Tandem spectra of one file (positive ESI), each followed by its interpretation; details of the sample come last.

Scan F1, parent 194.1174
Very strong, over 50%: 135.0440 [C8H7O2+ (C3H9N lost)], 194.1174 [C11H16NO2+ precursor]
Medium, 4 to 15%: 89.0602, 136.0491
Weak, up to 4%: 93.0709, 95.0869, 107.0493 [C7H7O+ (C4H9NO lost)], 109.9596, 113.9651, 114.1287, 133.0870, 149.0611, 172.9788, 177.0679
Identity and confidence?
Ion formula C11H16NO2+; adduct and structure open. Eluted at 429 s.

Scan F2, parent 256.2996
Very strong, over 50%: 256.2993 [C17H38N+ precursor]
Medium, 4 to 15%: 144.1745 [C9H22N+]
Weak, up to 4%: 140.0699, 145.1798, 186.2218 [C12H28N+ (C5H10 lost)], 239.2403
Best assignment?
Ion formula C17H38N+; adduct and structure open. Likely class: Organonitrogen compounds. Eluted at 431 s.

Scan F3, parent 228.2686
Very strong, over 50%: 228.2682 [C15H34N+ precursor]
Strong, 15 to 50%: 116.1435 [C7H18N+]
Weak, up to 4%: 83.0869 [C6H11+], 95.0867, 117.1468
Best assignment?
Ion formula C15H34N+; adduct and structure open. Likely class: Organonitrogen compounds. Eluted at 433 s.

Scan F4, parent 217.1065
Very strong, over 50%: 111.0442 [C6H7O2+], 155.0700 [C8H11O3+ (C2H6O2 lost)], 173.0806 [C8H13O4+ (C2H4O lost)], 217.1063 [C10H17O5+ precursor]
Strong, 15 to 50%: 83.0496 [C5H7O+], 101.0601 [C5H9O2+], 129.0546 [C6H9O3+ (C4H8O2 lost)]
Medium, 4 to 15%: 89.0601 [C4H9O2+], 126.1291, 127.0755 [C7H11O2+ (C3H6O3 lost)], 156.0735, 172.1331, 174.0840, 199.0965 [C10H15O4+ (H2O lost)]
What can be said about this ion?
Ion formula C10H17O5+; adduct and structure open. Possibly formed in the source. Eluted at 434 s.

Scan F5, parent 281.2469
Very strong, over 50%: 81.0712 [C6H9+], 83.0860 [C6H11+], 95.0858 [C7H11+], 97.1014 [C7H13+], 109.1013 [C8H13+]
Strong, 15 to 50%: 85.1016 [C6H13+], 107.0858 [C8H11+], 111.1170 [C8H15+], 121.1027 [C9H13+], 123.1168 [C9H15+], 135.1168 [C10H15+], 149.1323 [C11H17+], 219.0765, 245.2263 [C18H29+ (2 H2O lost)]
What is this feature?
Ion formula C18H33O2+; adduct and structure open. Likely class: Fatty Acyls. Eluted at 434 s.

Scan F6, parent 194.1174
Very strong, over 50%: 135.0439 [C8H7O2+ (C3H9N lost)], 194.1172 [C11H16NO2+ precursor]
Medium, 4 to 15%: 89.0610, 136.0473
Weak, up to 4%: 83.0865, 95.0866, 107.0494 [C7H7O+ (C4H9NO lost)], 109.9596, 113.9648, 114.1292, 131.9757, 167.9733, 172.9786, 177.0667
Annotation?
Ion formula C11H16NO2+; adduct and structure open. Eluted at 434 s.

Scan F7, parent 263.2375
Very strong, over 50%: 81.0712 [C6H9+], 95.0859 [C7H11+], 245.2263 [C18H29+ (H2O lost)], 263.2410 [C18H31O+ precursor]
Strong, 15 to 50%: 93.0711 [C7H9+], 97.1026 [C7H13+], 107.0869 [C8H11+], 109.1015 [C8H13+], 121.1028 [C9H13+], 133.1029 [C10H13+], 135.1185 [C10H15+], 147.1180 [C11H15+]
Medium, 4 to 15%: 149.1334 [C11H17+], 246.2325
What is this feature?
Ion formula C18H31O+; adduct and structure open. Likely class: Fatty Acyls. Eluted at 436 s.

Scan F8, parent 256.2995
Very strong, over 50%: 256.2994 [C17H38N+ precursor]
Medium, 4 to 15%: 144.1745 [C9H22N+]
Weak, up to 4%: 140.0679, 145.1780, 186.2215 [C12H28N+ (C5H10 lost)]
Best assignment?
Ion formula C17H38N+; adduct and structure open. Likely class: Organonitrogen compounds. Eluted at 437 s.

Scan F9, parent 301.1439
Very strong, over 50%: 81.0713 [C6H9+], 95.0869 [C7H11+], 97.1027 [C7H13+], 109.1027 [C8H13+], 123.1176 [C9H15+], 257.2306
Strong, 15 to 50%: 83.0867 [C6H11+], 96.0901, 111.1181 [C8H15+], 121.1022 [C9H13+], 133.1027 [C10H13+], 256.2303, 264.2440, 285.2253
Best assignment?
Ion C16H22NaO4+, likely [M+Na]+ of C16H22O4; structure open. Likely class: Benzene and substituted derivatives. Another ion of the same compound would help confirm this. Eluted at 438 s.

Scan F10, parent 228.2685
Very strong, over 50%: 228.2681 [C15H34N+ precursor]
Strong, 15 to 50%: 116.1434 [C7H18N+]
Weak, up to 4%: 83.0867, 95.0869, 117.1468, 144.1761
Best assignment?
Ion formula C15H34N+; adduct and structure open. Likely class: Organonitrogen compounds. Eluted at 439 s.

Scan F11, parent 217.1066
Very strong, over 50%: 155.0701 [C8H11O3+ (C2H6O2 lost)], 173.0807 [C8H13O4+ (C2H4O lost)], 217.1063 [C10H17O5+ precursor]
Strong, 15 to 50%: 101.0611 [C5H9O2+], 111.0442 [C6H7O2+], 129.0546 [C6H9O3+ (C4H8O2 lost)]
Medium, 4 to 15%: 83.0505 [C5H7O+], 89.0602 [C4H9O2+], 126.1278, 127.0752 [C7H11O2+ (C3H6O3 lost)], 156.0756, 172.1354, 174.0843, 199.0963 [C10H15O4+ (H2O lost)]
Identity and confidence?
Ion formula C10H17O5+; adduct and structure open. Possibly formed in the source. Eluted at 439 s.

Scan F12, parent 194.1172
Very strong, over 50%: 135.0440 [C8H7O2+ (C3H9N lost)], 194.1173 [C11H16NO2+ precursor]
Medium, 4 to 15%: 136.0474
Weak, up to 4%: 81.0710, 89.0602, 95.0866, 107.0505 [C7H7O+ (C4H9NO lost)], 109.9597, 113.9650, 114.1293, 131.9756, 133.0870, 149.0615, 172.9792
Which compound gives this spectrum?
Ion formula C11H16NO2+; adduct and structure open. Eluted at 440 s.

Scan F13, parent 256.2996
Very strong, over 50%: 256.2993 [C17H38N+ precursor]
Medium, 4 to 15%: 144.1745 [C9H22N+]
Weak, up to 4%: 95.0870, 140.0684, 145.1779, 186.2216
Best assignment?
Ion formula C17H38N+; adduct and structure open. Likely class: Organonitrogen compounds. Eluted at 442 s.

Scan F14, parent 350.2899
Very strong, over 50%: 89.0601, 151.0984 [C6H15O4+]
Strong, 15 to 50%: 85.1026 [C6H13+], 133.0858, 179.0939 [C7H15O5+], 305.2691 [C17H37O4+ (CH3NO lost)]
Medium, 4 to 15%: 107.0717 [C4H11O3+], 152.1013, 161.0826 [C7H13O4+], 306.2771
Weak, up to 4%: 90.9781, 97.1025, 155.1812, 333.2681
What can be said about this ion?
Ion C18H40NO5+, likely [M+NH4]+ of C18H36O5; structure open. Eluted at 442 s.
Structure candidates for C18H36O5 [M+NH4]+, most likely first: CCCCCCCCCCCOCCOCCOCCOC=O (in silico) 0.15; not listed 0.85

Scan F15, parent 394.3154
Very strong, over 50%: 89.0602 [C4H9O2+], 195.1225 [C8H19O5+]
Strong, 15 to 50%: 85.1017 [C6H13+], 133.0859 [C6H13O3+], 349.2947 [C19H41O5+ (CH3NO lost)]
Medium, 4 to 15%: 107.0718 [C4H11O3+], 149.0252, 150.0289, 151.0305, 151.0986 [C6H15O4+], 177.1145 [C8H17O4+], 196.1283, 223.1210 [C9H19O6+], 350.3044
What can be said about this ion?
Ion C20H44NO6+, likely [M+NH4]+ of C20H40O6; structure open. Likely class: Carboxylic acids and derivatives. Eluted at 444 s.
Structure candidates for C20H40O6 [M+NH4]+, most likely first: CCCCCCCCCCCOCCOCCOCCOCCOC=O (in silico) 0.11; CCCCCCCCC=COCCOCCOCCOCCOCCO (in silico) 0.03; not listed 0.86

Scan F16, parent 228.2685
Very strong, over 50%: 228.2683 [C15H34N+ precursor]
Strong, 15 to 50%: 116.1435 [C7H18N+]
Weak, up to 4%: 83.0861 [C6H11+], 85.1025 [C6H13+], 89.0611, 95.0868, 103.0770, 117.1483
Which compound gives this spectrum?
Ion formula C15H34N+; adduct and structure open. Likely class: Organonitrogen compounds. Eluted at 445 s.

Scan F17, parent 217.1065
Very strong, over 50%: 111.0443 [C6H7O2+], 155.0701 [C8H11O3+ (C2H6O2 lost)], 173.0806 [C8H13O4+ (C2H4O lost)], 217.1100 [C10H17O5+ precursor]
Strong, 15 to 50%: 83.0505 [C5H7O+], 101.0600 [C5H9O2+], 129.0546 [C6H9O3+ (C4H8O2 lost)]
Medium, 4 to 15%: 89.0601 [C4H9O2+], 126.1277, 127.0754 [C7H11O2+ (C3H6O3 lost)], 156.0758, 172.1330, 174.0840, 199.0963 [C10H15O4+ (H2O lost)]
Identity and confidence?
Ion formula C10H17O5+; adduct and structure open. Eluted at 445 s.

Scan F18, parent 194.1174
Very strong, over 50%: 135.0440 [C8H7O2+ (C3H9N lost)], 194.1173 [C11H16NO2+ precursor]
Medium, 4 to 15%: 89.0601, 136.0490
Weak, up to 4%: 81.0712, 95.0869 [C7H11+ (C4H5NO2 lost)], 107.0507 [C7H7O+ (C4H9NO lost)], 109.1022, 109.9598, 113.9651, 114.1291, 149.9626, 172.9789, 177.0681
Which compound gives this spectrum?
Ion formula C11H16NO2+; adduct and structure open. Eluted at 446 s.

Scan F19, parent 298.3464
Very strong, over 50%: 298.3463 [C20H44N+ precursor]
Strong, 15 to 50%: 186.2214 [C12H28N+]
Weak, up to 4%: 81.0704, 83.0860 [C6H11+], 95.0859, 97.1015 [C7H13+], 102.1280 [C6H16N+], 109.1015, 111.1170 [C8H15+], 123.0918, 123.1184, 187.2251, 245.2260, 263.2366
Which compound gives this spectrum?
Ion formula C20H44N+; adduct and structure open. Likely class: Organonitrogen compounds. Eluted at 447 s.

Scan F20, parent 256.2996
Very strong, over 50%: 256.2995 [C17H38N+ precursor]
Medium, 4 to 15%: 144.1746 [C9H22N+]
Weak, up to 4%: 140.0682, 145.1780, 186.2217 [C12H28N+ (C5H10 lost)]
Annotation?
Ion formula C17H38N+; adduct and structure open. Likely class: Organonitrogen compounds. Eluted at 448 s.

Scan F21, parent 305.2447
Very strong, over 50%: 201.1636 [C15H21+], 287.2362 [C20H31O+ (H2O lost)]
Strong, 15 to 50%: 81.0712 [C6H9+], 85.1024 [C6H13+], 89.0602, 90.9779, 95.0868 [C7H11+], 107.0715, 109.1024 [C8H13+], 133.1026 [C10H13+], 269.2263 [C20H29+ (2 H2O lost)]
Medium, 4 to 15%: 135.0665, 135.1175 [C10H15+], 287.2072
Identity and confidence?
Ion formula C20H33O2+; adduct and structure open. Another ion of the same compound would help confirm this. Eluted at 449 s.

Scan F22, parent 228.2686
Very strong, over 50%: 228.2682 [C15H34N+ precursor]
Strong, 15 to 50%: 116.1435 [C7H18N+]
Weak, up to 4%: 81.0712, 83.0860 [C6H11+], 85.1024 [C6H13+], 89.0610, 95.0860, 97.1025, 103.0756, 109.1025, 117.1469, 144.1764
What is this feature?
Ion formula C15H34N+; adduct and structure open. Likely class: Organonitrogen compounds. Eluted at 451 s.

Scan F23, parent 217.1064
Very strong, over 50%: 155.0700 [C8H11O3+ (C2H6O2 lost)], 173.0806 [C8H13O4+ (C2H4O lost)], 217.1064 [C10H17O5+ precursor]
Strong, 15 to 50%: 83.0496 [C5H7O+], 101.0611 [C5H9O2+], 111.0442 [C6H7O2+], 129.0546 [C6H9O3+ (C4H8O2 lost)]
Medium, 4 to 15%: 80.9491, 89.0601 [C4H9O2+], 126.1291, 156.0736, 172.1329, 174.0866, 199.0992 [C10H15O4+ (H2O lost)]
What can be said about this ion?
Ion formula C10H17O5+; adduct and structure open. Eluted at 451 s.

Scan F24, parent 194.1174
Very strong, over 50%: 194.1173 [C11H16NO2+ precursor]
Strong, 15 to 50%: 135.0457 [C8H7O2+ (C3H9N lost)]
Medium, 4 to 15%: 89.0601, 136.0491
Weak, up to 4%: 81.0712, 83.0867, 95.0869 [C7H11+ (C4H5NO2 lost)], 107.0506 [C7H7O+ (C4H9NO lost)], 109.1022, 113.9646, 149.0610, 149.9632, 172.9788, 177.0672
Identity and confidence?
Ion formula C11H16NO2+; adduct and structure open. Eluted at 451 s.

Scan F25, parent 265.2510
Very strong, over 50%: 81.0704 [C6H9+], 83.0869 [C6H11+], 95.0859 [C7H11+], 97.1026 [C7H13+], 109.1015 [C8H13+], 247.2417 [C18H31+ (H2O lost)]
Strong, 15 to 50%: 85.1024 [C6H13+], 93.0710 [C7H9+], 107.0871 [C8H11+], 111.1183 [C8H15+], 121.1026 [C9H13+], 123.1186 [C9H15+], 135.1186 [C10H15+], 149.1343 [C11H17+]
Identity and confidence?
Ion formula C18H33O+; adduct and structure open. Eluted at 452 s.

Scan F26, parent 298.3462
Very strong, over 50%: 298.3462 [C20H44N+ precursor]
Strong, 15 to 50%: 186.2214 [C12H28N+]
Weak, up to 4%: 81.0704, 83.0868 [C6H11+], 85.1017 [C6H13+], 95.0859, 97.1016 [C7H13+], 102.1291 [C6H16N+], 109.1012, 111.1172 [C8H15+], 123.0917, 123.1170, 187.2251, 253.2521
Which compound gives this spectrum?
Ion formula C20H44N+; adduct and structure open. Likely class: Organonitrogen compounds. Eluted at 453 s.

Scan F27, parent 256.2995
Very strong, over 50%: 256.2993 [C17H38N+ precursor]
Medium, 4 to 15%: 144.1745 [C9H22N+]
Weak, up to 4%: 88.0762, 102.0916, 140.0681, 145.1779, 186.2211 [C12H28N+ (C5H10 lost)]
What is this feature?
Ion formula C17H38N+; adduct and structure open. Likely class: Organonitrogen compounds. Eluted at 454 s.

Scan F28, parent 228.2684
Very strong, over 50%: 228.2682 [C15H34N+ precursor]
Strong, 15 to 50%: 116.1435 [C7H18N+]
Weak, up to 4%: 83.0860 [C6H11+], 85.1026, 95.0870, 117.1482, 144.1762
Identity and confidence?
Ion formula C15H34N+; adduct and structure open. Likely class: Organonitrogen compounds. Eluted at 456 s.

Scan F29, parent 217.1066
Very strong, over 50%: 155.0701 [C8H11O3+ (C2H6O2 lost)], 173.0807 [C8H13O4+ (C2H4O lost)], 217.1064 [C10H17O5+ precursor]
Strong, 15 to 50%: 101.0601 [C5H9O2+], 111.0443 [C6H7O2+], 129.0547 [C6H9O3+ (C4H8O2 lost)], 172.1329
Medium, 4 to 15%: 83.0497 [C5H7O+], 89.0602 [C4H9O2+], 126.1292, 127.0768 [C7H11O2+ (C3H6O3 lost)], 156.0756, 174.0839, 199.0963 [C10H15O4+ (H2O lost)]
What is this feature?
Ion formula C10H17O5+; adduct and structure open. Eluted at 456 s.

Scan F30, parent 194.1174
Very strong, over 50%: 135.0439 [C8H7O2+ (C3H9N lost)], 194.1173 [C11H16NO2+ precursor]
Medium, 4 to 15%: 89.0610, 136.0490
Weak, up to 4%: 81.0710, 83.0866, 95.0867, 107.0494 [C7H7O+ (C4H9NO lost)], 109.1025, 114.1289, 133.0869, 149.0607, 149.0722, 149.9625
Annotation?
Ion formula C11H16NO2+; adduct and structure open. Eluted at 457 s.

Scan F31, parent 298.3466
Very strong, over 50%: 298.3463 [C20H44N+ precursor]
Strong, 15 to 50%: 186.2214 [C12H28N+]
Weak, up to 4%: 81.0704, 83.0860 [C6H11+], 85.1017 [C6H13+], 95.0858, 97.1015 [C7H13+], 102.1280 [C6H16N+], 109.1027, 123.0918, 123.1169, 187.2249, 245.2300, 253.2522
Annotation?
Ion formula C20H44N+; adduct and structure open. Likely class: Organonitrogen compounds. Eluted at 458 s.

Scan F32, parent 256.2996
Very strong, over 50%: 256.2993 [C17H38N+ precursor]
Medium, 4 to 15%: 144.1745 [C9H22N+]
Weak, up to 4%: 88.0760, 102.0916, 140.0681, 145.1781, 186.2215 [C12H28N+ (C5H10 lost)]
Annotation?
Ion formula C17H38N+; adduct and structure open. Likely class: Organonitrogen compounds. Eluted at 459 s.

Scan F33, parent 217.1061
Very strong, over 50%: 111.0442 [C6H7O2+], 155.0700 [C8H11O3+ (C2H6O2 lost)], 173.0806 [C8H13O4+ (C2H4O lost)], 217.1062 [C10H17O5+ precursor]
Strong, 15 to 50%: 129.0545 [C6H9O3+ (C4H8O2 lost)], 172.1330
Medium, 4 to 15%: 80.9483, 83.0496 [C5H7O+], 89.0610 [C4H9O2+], 101.0599 [C5H9O2+], 126.1292, 156.0757, 174.0841, 199.0961 [C10H15O4+ (H2O lost)]
Which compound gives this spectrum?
Ion formula C10H17O5+; adduct and structure open. Eluted at 462 s.

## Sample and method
Species: Homo sapiens
MS platform: Q Exactive
Study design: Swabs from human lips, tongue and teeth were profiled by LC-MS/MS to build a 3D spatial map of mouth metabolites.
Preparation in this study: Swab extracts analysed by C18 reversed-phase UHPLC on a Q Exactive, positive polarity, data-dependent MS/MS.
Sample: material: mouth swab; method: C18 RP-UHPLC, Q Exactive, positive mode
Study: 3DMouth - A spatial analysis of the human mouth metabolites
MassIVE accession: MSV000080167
